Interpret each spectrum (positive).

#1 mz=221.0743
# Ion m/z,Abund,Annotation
84.963,5.25,
91.054,4.96,C7H7+ (C4H6N2OS lost)
119.060,6.33,C7H7N2+ (C4H6OS lost)
131.061,26.90,C8H7N2+ (C3H6OS lost)
132.069,26.73,C8H8N2+•
136.020,5.36,
147.056,58.30,C8H7N2O+ (C3H6S lost)
148.063,84.62,C8H8N2O+•
149.066,5.53,
180.035,100.00,C8H8N2OS+•
182.034,8.95,
Annotation?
C11H13N2OS+ fits the precursor and fragments; [M+H]+ of C11H12N2OS. Structure not assigned. It comes off at 3.8 min.

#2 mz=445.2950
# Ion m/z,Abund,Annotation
107.085,9.49,C8H11+
121.101,9.84,C9H13+
133.101,11.39,C10H13+
147.118,24.10,C11H15+
157.102,30.64,C12H13+
159.118,21.03,C12H15+
175.111,9.23,C12H15O+
197.132,11.47,C15H17+
253.195,93.60,C19H25+ (C8H16O5 lost)
254.199,20.64,
255.213,9.59,C19H27+ (C8H14O5 lost)
271.206,100.00,C19H27O+ (C8H14O4 lost)
272.209,26.59,
273.220,14.20,C19H29O+ (C8H12O4 lost)
Annotation?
C27H41O5+; most likely C27H40O5 as [M+H]+. No structure assigned. Likely class: Steroids and steroid derivatives. Confidence 0.97. It comes off at 6.6 min.

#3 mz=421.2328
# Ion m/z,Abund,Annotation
111.083,4.17,
141.090,6.13,
146.982,35.79,C2H5NaO4P+
203.046,7.77,
221.057,28.44,
321.142,62.30,C12H27NaO6P+ (C6H12O lost)
322.147,9.59,
341.268,6.60,C18H38NaO4+ (HPO3 lost)
419.182,41.04,
421.232,100.00,C18H39NaO7P+ precursor
What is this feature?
C18H39NaO7P+; most likely C18H39O7P as [M+Na]+. No structure assigned. Likely class: Organic phosphoric acids and derivatives. Confidence 0.96. It comes off at 6.7 min.
Structure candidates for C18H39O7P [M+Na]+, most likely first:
- Tri(butoxyethyl)phosphate, CCCCOCCOP(=O)(OCCOCCCC)OCCOCCCC (0.17)
- not listed (0.83)

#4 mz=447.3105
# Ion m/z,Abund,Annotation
99.045,4.66,C5H7O2+
131.086,3.77,
145.102,5.63,
147.117,13.64,C11H15+
159.117,8.79,C12H15+
161.133,15.22,C12H17+
173.133,7.13,C13H17+
199.148,3.04,
255.211,100.00,C19H27+ (C8H16O5 lost)
256.215,20.54,
273.221,59.03,C19H29O+ (C8H14O4 lost)
274.225,14.71,
411.291,3.40,
447.311,6.03,C27H43O5+ precursor
What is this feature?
C27H43O5+; most likely C27H42O5 as [M+H]+. No structure assigned. Likely class: Steroids and steroid derivatives. Confidence 0.97. It comes off at 6.7 min.
Structure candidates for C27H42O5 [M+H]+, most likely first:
- CC1COC2(OC3CC4C5CCC6CC(O)CCC6(C)C5CCC4(C)C3C2C)C(O)C1=O (0.30)
- CC1C2C(CC3C4CCC5CC(O)CCC5(C)C4CCC32C)OC12CCC(C(=O)O)CO2 (in silico) (0.04)
- not listed (0.66)

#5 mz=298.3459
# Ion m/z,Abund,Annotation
156.173,4.10,
158.190,15.15,C10H24N+ (C10H20 lost)
161.133,4.93,
186.221,9.44,C12H28N+ (C8H16 lost)
267.002,4.51,
298.347,100.00,C20H44N+ precursor
Best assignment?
Ion formula C20H44N+; adduct and structure open. Confidence 1.00. It comes off at 6.8 min.

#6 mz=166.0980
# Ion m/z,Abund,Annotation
83.061,16.75,C4H7N2+ (C4H5NO lost)
107.061,11.71,C6H7N2+ (C2H5NO lost)
121.089,5.84,
124.087,100.00,C6H10N3+ (C2H2O lost)
125.092,7.29,
148.090,6.92,
149.119,6.56,
153.077,3.26,
164.109,4.99,
164.143,4.83,
Annotation?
C8H12N3O+; most likely C8H11N3O as [M+H]+. No structure assigned. Likely class: Organonitrogen compounds. Confidence 0.95. It comes off at 12.2 min.
Structure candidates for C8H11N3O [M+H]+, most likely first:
- N-(4,6-dimethylpyrimidin-2-yl)acetamide, CC(=O)Nc1nc(C)cc(C)n1 (0.05)
- N-(2,5-dimethylpyrimidin-4-yl)acetamide, CC(=O)Nc1nc(C)ncc1C (in silico) (0.05)
- not listed (0.90)

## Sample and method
Source: Rhinoceros unicornis
Instrument: maXis
Study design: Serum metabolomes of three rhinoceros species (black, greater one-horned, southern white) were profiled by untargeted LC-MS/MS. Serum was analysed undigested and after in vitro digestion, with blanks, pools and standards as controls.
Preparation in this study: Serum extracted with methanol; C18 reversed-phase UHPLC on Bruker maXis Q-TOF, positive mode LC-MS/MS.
Treatment: undigested
Extract: methanol
Material: serum
Data set: SD Zoo - Rhino serum - 2020
Keywords: Rhino, serum metabolome
